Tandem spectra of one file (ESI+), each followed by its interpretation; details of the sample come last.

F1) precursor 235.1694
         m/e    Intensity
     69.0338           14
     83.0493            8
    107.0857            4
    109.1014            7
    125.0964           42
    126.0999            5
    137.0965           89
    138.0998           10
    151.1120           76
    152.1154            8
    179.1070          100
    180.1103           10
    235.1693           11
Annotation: Composition C15H23O2+; not identified further. Retention time: 4.5 min.
Annotated peaks: 235.1693 = C15H23O2+ precursor; 179.1070 = C11H15O2+; 151.1120 = C10H15O+; 137.0965 = C9H13O+; 125.0964 = C8H13O+; 109.1014 = C8H13+; 107.0857 = C8H11+; 83.0493 = C5H7O+; 69.0338 = C4H5O+

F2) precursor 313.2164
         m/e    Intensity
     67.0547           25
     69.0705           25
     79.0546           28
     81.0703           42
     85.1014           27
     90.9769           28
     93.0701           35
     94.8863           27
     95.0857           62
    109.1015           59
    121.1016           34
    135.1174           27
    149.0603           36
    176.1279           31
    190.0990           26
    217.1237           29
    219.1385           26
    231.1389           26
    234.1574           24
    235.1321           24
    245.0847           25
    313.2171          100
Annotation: Composition C21H29O2+; not identified further. Retention time: 5.5 min.
Annotated peaks: 313.2171 = C21H29O2+ precursor; 231.1389 = C15H19O2+; 219.1385 = C14H19O2+; 217.1237 = C14H17O2+; 190.0990 = C12H14O2+•; 149.0603 = C9H9O2+; 135.1174 = C10H15+; 121.1016 = C9H13+; 109.1015 = C8H13+; 95.0857 = C7H11+; 93.0701 = C7H9+; 85.1014 = C6H13+; 81.0703 = C6H9+; 79.0546 = C6H7+; 69.0705 = C5H9+; 67.0547 = C5H7+
Chance of each structure: 7% CCCC=Cc1cc(O)c2c(c1)OC(C)(C)C1CCC(C)=CC21 as [M+H]+; 6% 11-Hydroxy-THC, CCCCCc1cc(O)c2c(c1)OC(C)(C)C1CCC(CO)=CC21 as [M+H-H2O]+; 4% 8-Hydroxy-delta-9-THC, CCCCCc1cc(O)c2c(c1)OC(C)(C)C1CC(O)C(C)=CC21 as [M+H-H2O]+; 83% something else

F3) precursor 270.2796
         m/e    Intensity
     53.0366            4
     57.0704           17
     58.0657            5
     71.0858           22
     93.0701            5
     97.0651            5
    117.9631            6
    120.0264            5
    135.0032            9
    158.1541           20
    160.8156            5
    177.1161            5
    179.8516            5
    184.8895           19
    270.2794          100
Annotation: Likely formula C17H35NO ([M+H]+, ion C17H36NO+). Retention time: 6.6 min.
Annotated peaks: 270.2794 = C17H36NO+ precursor; 158.1541 = C9H20NO+; 97.0651 = C6H9O+; 93.0701 = C7H9+; 71.0858 = C5H11+; 58.0657 = C3H8N+; 57.0704 = C4H9+
Chance of each structure for C17H35NO [M+H]+: 14% N-octylnonanamide, CCCCCCCCNC(=O)CCCCCCCC; 12% N,N-bis(2-ethylhexyl)formamide, CCCCC(CC)CN(C=O)CC(CC)CCCC; 4% N,N-dioctylformamide, CCCCCCCCN(C=O)CCCCCCCC; 4% 7-methyl-N-octyloctanamide, CCCCCCCCNC(=O)CCCCCC(C)C; 66% something else

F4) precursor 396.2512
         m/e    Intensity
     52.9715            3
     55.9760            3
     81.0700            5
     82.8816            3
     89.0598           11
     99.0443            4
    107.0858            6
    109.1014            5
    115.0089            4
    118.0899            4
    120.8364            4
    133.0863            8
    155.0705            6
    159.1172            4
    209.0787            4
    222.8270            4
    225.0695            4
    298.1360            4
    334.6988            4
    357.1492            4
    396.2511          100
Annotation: Likely formula C23H35NO3 ([M+Na]+, ion C23H35NNaO3+). Likely class: Phenols. This ion alone may not settle the call. Retention time: 5.3 min.
Annotated peaks: 396.2511 = C23H35NNaO3+ precursor; 159.1172 = C12H15+; 155.0705 = C8H11O3+; 109.1014 = C8H13+; 107.0858 = C8H11+; 99.0443 = C5H7O2+; 81.0700 = C6H9+

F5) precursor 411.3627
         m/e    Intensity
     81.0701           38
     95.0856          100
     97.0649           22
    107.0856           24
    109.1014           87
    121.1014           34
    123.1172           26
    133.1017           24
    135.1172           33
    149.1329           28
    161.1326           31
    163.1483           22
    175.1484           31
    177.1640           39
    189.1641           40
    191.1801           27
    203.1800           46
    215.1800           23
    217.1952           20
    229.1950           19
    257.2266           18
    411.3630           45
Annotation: Composition C29H47O+; not identified further. Likely class: Prenol lipids. Retention time: 6.7 min.
Annotated peaks: 411.3630 = C29H47O+ precursor; 257.2266 = C19H29+; 229.1950 = C17H25+; 217.1952 = C16H25+; 215.1800 = C16H23+; 203.1800 = C15H23+; 191.1801 = C14H23+; 189.1641 = C14H21+; 177.1640 = C13H21+; 175.1484 = C13H19+; 163.1483 = C12H19+; 161.1326 = C12H17+; 149.1329 = C11H17+; 135.1172 = C10H15+; 133.1017 = C10H13+; 123.1172 = C9H15+; 121.1014 = C9H13+; 109.1014 = C8H13+; 107.0856 = C8H11+; 97.0649 = C6H9O+; 95.0856 = C7H11+; 81.0701 = C6H9+

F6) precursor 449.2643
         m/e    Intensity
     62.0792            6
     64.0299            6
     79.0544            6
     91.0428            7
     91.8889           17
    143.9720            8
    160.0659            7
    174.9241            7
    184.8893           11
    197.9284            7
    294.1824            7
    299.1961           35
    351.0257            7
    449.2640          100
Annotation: Unassigned. Retention time: 6.3 min.

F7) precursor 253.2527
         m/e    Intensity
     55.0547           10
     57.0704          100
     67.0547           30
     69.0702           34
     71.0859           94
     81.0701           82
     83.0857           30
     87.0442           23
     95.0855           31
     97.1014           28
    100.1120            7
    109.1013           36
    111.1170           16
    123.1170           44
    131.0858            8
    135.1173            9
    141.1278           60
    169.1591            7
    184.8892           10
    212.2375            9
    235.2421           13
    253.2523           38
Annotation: Composition C17H33O+; not identified further. Likely class: Fatty Acyls. Retention time: 6.1 min.
Annotated peaks: 253.2523 = C17H33O+ precursor; 235.2421 = C17H31+; 169.1591 = C11H21O+; 141.1278 = C9H17O+; 135.1173 = C10H15+; 123.1170 = C9H15+; 111.1170 = C8H15+; 109.1013 = C8H13+; 97.1014 = C7H13+; 95.0855 = C7H11+; 83.0857 = C6H11+; 81.0701 = C6H9+; 71.0859 = C5H11+; 69.0702 = C5H9+; 67.0547 = C5H7+; 57.0704 = C4H9+; 55.0547 = C4H7+

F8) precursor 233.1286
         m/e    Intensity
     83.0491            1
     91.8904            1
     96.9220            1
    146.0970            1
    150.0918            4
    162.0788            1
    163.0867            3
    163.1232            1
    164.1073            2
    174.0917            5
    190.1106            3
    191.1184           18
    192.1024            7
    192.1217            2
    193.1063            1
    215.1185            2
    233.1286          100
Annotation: Composition C13H17N2O2+; not identified further. Retention time: 4.4 min.
Annotated peaks: 233.1286 = C13H17N2O2+ precursor; 215.1185 = C13H15N2O+; 192.1024 = C11H14NO2+; 191.1184 = C11H15N2O+; 190.1106 = C11H14N2O+•; 174.0917 = C11H12NO+; 164.1073 = C10H14NO+; 163.1232 = C10H15N2+; 163.0867 = C9H11N2O+; 150.0918 = C9H12NO+; 146.0970 = C10H12N+; 83.0491 = C5H7O+

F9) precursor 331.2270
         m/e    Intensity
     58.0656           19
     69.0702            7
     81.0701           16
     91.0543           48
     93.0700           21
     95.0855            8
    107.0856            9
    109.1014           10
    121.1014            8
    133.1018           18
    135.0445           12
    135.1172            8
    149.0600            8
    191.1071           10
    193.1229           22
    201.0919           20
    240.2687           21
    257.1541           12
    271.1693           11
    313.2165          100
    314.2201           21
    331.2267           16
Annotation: Composition C21H31O3+; not identified further. Retention time: 5.4 min.
Annotated peaks: 331.2267 = C21H31O3+ precursor; 313.2165 = C21H29O2+; 271.1693 = C18H23O2+; 257.1541 = C17H21O2+; 201.0919 = C13H13O2+; 193.1229 = C12H17O2+; 191.1071 = C12H15O2+; 149.0600 = C9H9O2+; 135.1172 = C10H15+; 135.0445 = C8H7O2+; 133.1018 = C10H13+; 121.1014 = C9H13+; 109.1014 = C8H13+; 107.0856 = C8H11+; 95.0855 = C7H11+; 93.0700 = C7H9+; 91.0543 = C7H7+; 81.0701 = C6H9+; 69.0702 = C5H9+

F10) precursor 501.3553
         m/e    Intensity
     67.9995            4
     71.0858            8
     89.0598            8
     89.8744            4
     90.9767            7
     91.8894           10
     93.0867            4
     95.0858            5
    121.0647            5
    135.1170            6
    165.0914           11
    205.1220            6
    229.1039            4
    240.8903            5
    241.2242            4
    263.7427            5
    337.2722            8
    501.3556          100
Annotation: Likely formula C29H50O5 ([M+Na]+, ion C29H50NaO5+). Likely class: Prenol lipids. This ion alone may not settle the call. Retention time: 5.6 min.
Annotated peaks: 501.3556 = C29H50NaO5+ precursor; 337.2722 = C19H38NaO3+; 205.1220 = C13H17O2+; 165.0914 = C10H13O2+; 135.1170 = C10H15+; 121.0647 = C8H9O+; 95.0858 = C7H11+; 71.0858 = C5H11+

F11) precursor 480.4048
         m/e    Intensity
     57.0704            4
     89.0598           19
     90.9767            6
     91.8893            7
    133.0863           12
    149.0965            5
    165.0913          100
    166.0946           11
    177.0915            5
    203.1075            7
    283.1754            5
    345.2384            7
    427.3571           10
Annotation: Likely formula C29H50O4 ([M+NH4]+, ion C29H54NO4+). Likely class: Prenol lipids. Retention time: 6.4 min.
Annotated peaks: 427.3571 = C29H47O2+; 203.1075 = C13H15O2+; 177.0915 = C11H13O2+; 165.0913 = C10H13O2+; 149.0965 = C10H13O+; 57.0704 = C4H9+
Chance of each structure for C29H50O4 [M+NH4]+: 7% Cc1c(C)c2c(c(C)c1O)CC(O)C(C)(CCCC(C)CCCC(C)CCCC(C)CO)O2 (in silico); 5% Cc1c(C)c2c(c(C)c1O)CCC(C)(CCCC(C)CC(O)CC(C)CCCC(C)(C)O)O2; 4% Cc1c(C)c2c(c(C)c1O)CC(OO)C(C)(CCCC(C)CCCC(C)CCCC(C)C)O2; 4% Cc1c(C)c2c(c(C)c1O)CCC(C)(CCCC(C)CCCC(C)(O)CCCC(C)(C)O)O2; 80% something else

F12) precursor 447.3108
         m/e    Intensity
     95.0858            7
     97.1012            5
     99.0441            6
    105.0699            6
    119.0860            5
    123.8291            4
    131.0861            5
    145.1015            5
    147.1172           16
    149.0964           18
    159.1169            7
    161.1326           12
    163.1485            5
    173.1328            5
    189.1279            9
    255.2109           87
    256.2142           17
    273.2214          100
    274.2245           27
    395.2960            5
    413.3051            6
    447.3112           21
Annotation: Likely formula C27H42O5 ([M+H]+, ion C27H43O5+). Retention time: 5.7 min.
Annotated peaks: 447.3112 = C27H43O5+ precursor; 273.2214 = C19H29O+; 255.2109 = C19H27+; 189.1279 = C13H17O+; 173.1328 = C13H17+; 163.1485 = C12H19+; 161.1326 = C12H17+; 159.1169 = C12H15+; 149.0964 = C10H13O+; 147.1172 = C11H15+; 145.1015 = C11H13+; 131.0861 = C10H11+; 119.0860 = C9H11+; 105.0699 = C8H9+; 99.0441 = C5H7O2+; 97.1012 = C7H13+; 95.0858 = C7H11+
Chance of each structure for C27H42O5 [M+H]+: 30% CC1COC2(OC3CC4C5CCC6CC(O)CCC6(C)C5CCC4(C)C3C2C)C(O)C1=O; 4% CC1C2C(CC3C4CCC5CC(O)CCC5(C)C4CCC32C)OC12CCC(C(=O)O)CO2 (in silico); 66% something else

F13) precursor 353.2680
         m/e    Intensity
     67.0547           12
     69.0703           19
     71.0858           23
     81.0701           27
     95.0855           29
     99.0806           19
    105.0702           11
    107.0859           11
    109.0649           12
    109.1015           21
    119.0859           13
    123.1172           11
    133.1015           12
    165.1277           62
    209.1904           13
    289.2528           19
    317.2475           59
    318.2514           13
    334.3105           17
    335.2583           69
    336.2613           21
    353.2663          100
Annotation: Unassigned. Retention time: 5.7 min.

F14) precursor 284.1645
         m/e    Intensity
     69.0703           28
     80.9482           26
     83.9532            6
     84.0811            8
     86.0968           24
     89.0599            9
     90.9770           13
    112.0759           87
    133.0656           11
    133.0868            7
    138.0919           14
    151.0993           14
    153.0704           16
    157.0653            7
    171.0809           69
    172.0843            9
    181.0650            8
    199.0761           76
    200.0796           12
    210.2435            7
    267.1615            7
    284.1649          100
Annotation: Likely formula C18H21NO2 ([M+H]+, ion C18H22NO2+). Retention time: 4.4 min.
Annotated peaks: 284.1649 = C18H22NO2+ precursor; 199.0761 = C13H11O2+; 181.0650 = C13H9O+; 171.0809 = C12H11O+; 157.0653 = C11H9O+; 153.0704 = C12H9+; 151.0993 = C9H13NO+•; 138.0919 = C8H12NO+; 133.0656 = C9H9O+; 112.0759 = C6H10NO+; 86.0968 = C5H12N+; 84.0811 = C5H10N+; 69.0703 = C5H9+
Chance of each structure for C18H21NO2 [M+H]+: 14% O=C(C=CC=CC=Cc1ccc(O)cc1)N1CCCCC1 (in silico); 86% something else

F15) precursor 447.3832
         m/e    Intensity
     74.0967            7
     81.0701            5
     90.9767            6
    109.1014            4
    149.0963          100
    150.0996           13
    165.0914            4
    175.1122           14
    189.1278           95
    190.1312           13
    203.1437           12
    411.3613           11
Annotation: Likely formula C29H50O3 ([M+H]+, ion C29H51O3+). Likely class: Prenol lipids. Retention time: 5.3 min.
Annotated peaks: 203.1437 = C14H19O+; 189.1278 = C13H17O+; 175.1122 = C12H15O+; 165.0914 = C10H13O2+; 149.0963 = C10H13O+; 109.1014 = C8H13+; 81.0701 = C6H9+
Chance of each structure for C29H50O3 [M+H]+: 7% 13-hydroxy-alpha-tocopherol, Cc1c(C)c2c(c(C)c1O)CCC(C)(CCCC(C)CCCC(C)CCCC(C)CO)O2; 5% Cc1c(C)c2c(c(C)c1O)CCC(C)(CCCC(C)CCCC(C)CCCC(C)(C)O)O2; 3% Tocopherylquinone, CC1=C(C)C(=O)C(CCC(C)(O)CCCC(C)CCCC(C)CCCC(C)C)=C(C)C1=O; 85% something else

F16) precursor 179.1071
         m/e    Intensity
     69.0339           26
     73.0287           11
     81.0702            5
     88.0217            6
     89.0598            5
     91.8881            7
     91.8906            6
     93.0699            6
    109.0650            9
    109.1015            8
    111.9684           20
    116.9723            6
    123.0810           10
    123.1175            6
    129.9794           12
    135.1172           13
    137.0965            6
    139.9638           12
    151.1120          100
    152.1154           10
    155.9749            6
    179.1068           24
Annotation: Composition C11H15O2+; not identified further. Retention time: 4.6 min.
Annotated peaks: 179.1068 = C11H15O2+ precursor; 151.1120 = C10H15O+; 137.0965 = C9H13O+; 135.1172 = C10H15+; 123.1175 = C9H15+; 123.0810 = C8H11O+; 109.1015 = C8H13+; 109.0650 = C7H9O+; 93.0699 = C7H9+; 81.0702 = C6H9+; 73.0287 = C3H5O2+; 69.0339 = C4H5O+

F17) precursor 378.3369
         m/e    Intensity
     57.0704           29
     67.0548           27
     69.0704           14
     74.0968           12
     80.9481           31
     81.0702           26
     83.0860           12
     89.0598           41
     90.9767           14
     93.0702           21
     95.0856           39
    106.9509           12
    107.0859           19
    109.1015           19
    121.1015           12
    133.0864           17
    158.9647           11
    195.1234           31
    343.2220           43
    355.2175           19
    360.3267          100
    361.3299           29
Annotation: Composition C24H44NO2+; not identified further. Retention time: 6.1 min.
Annotated peaks: 360.3267 = C24H42NO+; 121.1015 = C9H13+; 109.1015 = C8H13+; 107.0859 = C8H11+; 95.0856 = C7H11+; 93.0702 = C7H9+; 83.0860 = C6H11+; 81.0702 = C6H9+; 69.0704 = C5H9+; 67.0548 = C5H7+; 57.0704 = C4H9+

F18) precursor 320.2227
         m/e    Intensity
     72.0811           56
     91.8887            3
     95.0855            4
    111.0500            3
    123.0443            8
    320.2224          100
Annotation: Likely formula C19H29NO3 ([M+H]+, ion C19H30NO3+). Likely class: Phenols. Retention time: 4.4 min.
Annotated peaks: 320.2224 = C19H30NO3+ precursor; 123.0443 = C7H7O2+; 95.0855 = C7H11+; 72.0811 = C4H10N+
Chance of each structure for C19H29NO3 [M+H]+: 48% 9-(3,4-dihydroxyphenyl)-1-pyrrolidin-1-ylnonan-1-one, O=C(CCCCCCCCc1ccc(O)c(O)c1)N1CCCC1; 52% something else

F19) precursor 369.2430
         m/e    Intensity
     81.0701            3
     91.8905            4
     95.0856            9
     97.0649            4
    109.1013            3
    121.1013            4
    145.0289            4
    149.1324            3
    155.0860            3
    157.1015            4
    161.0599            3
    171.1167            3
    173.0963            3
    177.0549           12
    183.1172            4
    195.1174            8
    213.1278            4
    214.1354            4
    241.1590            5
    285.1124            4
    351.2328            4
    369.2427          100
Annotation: Formula only (level 4): ion C24H33O3+; adduct uncertain. Retention time: 5.2 min.
Annotated peaks: 369.2427 = C24H33O3+ precursor; 351.2328 = C24H31O2+; 241.1590 = C17H21O+; 214.1354 = C15H18O+•; 213.1278 = C15H17O+; 195.1174 = C15H15+; 183.1172 = C14H15+; 177.0549 = C10H9O3+; 173.0963 = C12H13O+; 171.1167 = C13H15+; 161.0599 = C10H9O2+; 157.1015 = C12H13+; 155.0860 = C12H11+; 149.1324 = C11H17+; 145.0289 = C9H5O2+; 121.1013 = C9H13+; 109.1013 = C8H13+; 97.0649 = C6H9O+; 95.0856 = C7H11+; 81.0701 = C6H9+

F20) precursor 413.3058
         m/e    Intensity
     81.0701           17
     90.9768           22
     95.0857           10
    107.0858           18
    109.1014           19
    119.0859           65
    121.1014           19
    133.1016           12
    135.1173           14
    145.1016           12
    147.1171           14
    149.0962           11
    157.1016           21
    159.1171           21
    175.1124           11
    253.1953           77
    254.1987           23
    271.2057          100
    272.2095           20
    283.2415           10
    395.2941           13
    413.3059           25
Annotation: Composition C27H41O3+; not identified further. Likely class: Steroids and steroid derivatives. Retention time: 5.5 min.
Annotated peaks: 413.3059 = C27H41O3+ precursor; 395.2941 = C27H39O2+; 271.2057 = C19H27O+; 253.1953 = C19H25+; 175.1124 = C12H15O+; 159.1171 = C12H15+; 157.1016 = C12H13+; 149.0962 = C10H13O+; 147.1171 = C11H15+; 145.1016 = C11H13+; 135.1173 = C10H15+; 133.1016 = C10H13+; 121.1014 = C9H13+; 119.0859 = C9H11+; 109.1014 = C8H13+; 107.0858 = C8H11+; 95.0857 = C7H11+; 81.0701 = C6H9+

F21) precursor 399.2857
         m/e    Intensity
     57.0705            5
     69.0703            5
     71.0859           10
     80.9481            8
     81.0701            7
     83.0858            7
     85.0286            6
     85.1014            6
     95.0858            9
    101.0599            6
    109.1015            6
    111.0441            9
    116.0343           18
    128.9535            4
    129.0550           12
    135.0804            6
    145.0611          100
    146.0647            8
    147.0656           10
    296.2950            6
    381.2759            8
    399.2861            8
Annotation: Composition C21H39N2O5+; not identified further. This ion alone may not settle the call. Retention time: 5.2 min.
Annotated peaks: 399.2861 = C21H39N2O5+ precursor; 381.2759 = C21H37N2O4+; 296.2950 = C19H38NO+; 145.0611 = C5H9N2O3+; 135.0804 = C9H11O+; 129.0550 = C6H9O3+; 116.0343 = C4H6NO3+; 111.0441 = C6H7O2+; 109.1015 = C8H13+; 101.0599 = C5H9O2+; 95.0858 = C7H11+; 85.1014 = C6H13+; 85.0286 = C4H5O2+; 83.0858 = C6H11+; 81.0701 = C6H9+; 71.0859 = C5H11+; 69.0703 = C5H9+; 57.0705 = C4H9+

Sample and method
Sample origin: Homo sapiens
Acquired on: Q Exactive
Preparation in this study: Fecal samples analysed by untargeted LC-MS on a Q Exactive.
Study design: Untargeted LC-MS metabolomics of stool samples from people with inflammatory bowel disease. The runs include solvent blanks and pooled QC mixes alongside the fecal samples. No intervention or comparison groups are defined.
Material: feces
Clinical group: inflammatory bowel disease
Project: IBD Stool Samples Metabolomics
